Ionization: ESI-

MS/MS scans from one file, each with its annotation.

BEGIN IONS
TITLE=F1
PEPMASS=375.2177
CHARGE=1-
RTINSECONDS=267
257.191 20 C18H25O-
313.218 26 C21H29O2- (loss of CH2O3)
331.228 100 C21H31O3- (loss of CO2)
375.218 33 precursor
END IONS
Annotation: Likely formula C22H32O5 ([M-H]-, ion C22H31O5-). (p = 0.99)

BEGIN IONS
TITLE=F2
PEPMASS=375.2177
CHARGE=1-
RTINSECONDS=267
313.218 31 C21H29O2- (loss of CH2O3)
331.228 100 C21H31O3- (loss of CO2)
375.217 52 precursor
END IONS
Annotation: Likely formula C22H32O5 ([M-H]-, ion C22H31O5-). (p = 0.98)

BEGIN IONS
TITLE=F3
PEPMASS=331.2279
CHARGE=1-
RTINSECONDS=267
257.191 12 C18H25O- (loss of C3H6O2)
259.180 5
313.217 17 C21H29O2- (loss of H2O)
331.227 100 precursor
END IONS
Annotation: Ion formula C21H31O3-; adduct and structure open. (p = 1.00)

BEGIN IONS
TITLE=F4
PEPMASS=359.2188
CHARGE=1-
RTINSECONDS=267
74.025 24 C2H4NO2-
87.056 31 C3H7N2O-
143.083 17 C6H11N2O2-
187.073 30 C7H11N2O4-
258.171 6 C13H24NO4-
315.193 64 C15H27N2O5- (loss of C2H4O)
359.219 100 precursor
END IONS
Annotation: Likely formula C17H32N2O6 ([M-H]-, ion C17H31N2O6-). Likely class: Carboxylic acids and derivatives. (p = 0.99).
Structure candidates for C17H32N2O6 [M-H]-, most likely first: CCCCCCCCC(O)CC(=O)NCC(=O)NC(C(=O)O)C(C)O (in silico) 0.06 | CCCCCCCC(O)CC(=O)NC(C)C(=O)NC(C(=O)O)C(C)O (in silico) 0.06 | none of these 0.88

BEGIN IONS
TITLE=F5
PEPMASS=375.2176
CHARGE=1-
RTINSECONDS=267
257.191 20 C18H25O-
313.217 26 C21H29O2- (loss of CH2O3)
331.228 100 C21H31O3- (loss of CO2)
375.218 27 precursor
END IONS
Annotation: Likely formula C22H32O5 ([M-H]-, ion C22H31O5-). (p = 0.99)

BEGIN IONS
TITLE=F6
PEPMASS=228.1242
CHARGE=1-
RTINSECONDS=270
130.088 72 C6H12NO2- (loss of C5H6O2)
156.139 11 C9H18NO- (loss of C2O3)
184.114 14
184.134 100 C10H18NO2- (loss of CO2)
END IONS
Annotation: Likely formula C11H19NO4 ([M-H]-, ion C11H18NO4-). (p = 0.98)

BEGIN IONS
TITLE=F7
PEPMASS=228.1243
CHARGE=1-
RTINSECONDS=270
184.134 43 C10H18NO2- (loss of CO2)
185.138 4
228.124 100 precursor
END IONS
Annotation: Likely formula C11H19NO4 ([M-H]-, ion C11H18NO4-). Likely class: Carboxylic acids and derivatives. (p = 0.98)

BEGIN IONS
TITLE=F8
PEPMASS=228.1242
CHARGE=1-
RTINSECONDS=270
130.087 100 C6H12NO2- (loss of C5H6O2)
156.139 10 C9H18NO- (loss of C2O3)
184.113 22
184.134 99 C10H18NO2- (loss of CO2)
184.170 6
END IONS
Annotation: Likely formula C11H19NO4 ([M-H]-, ion C11H18NO4-). (p = 0.96)
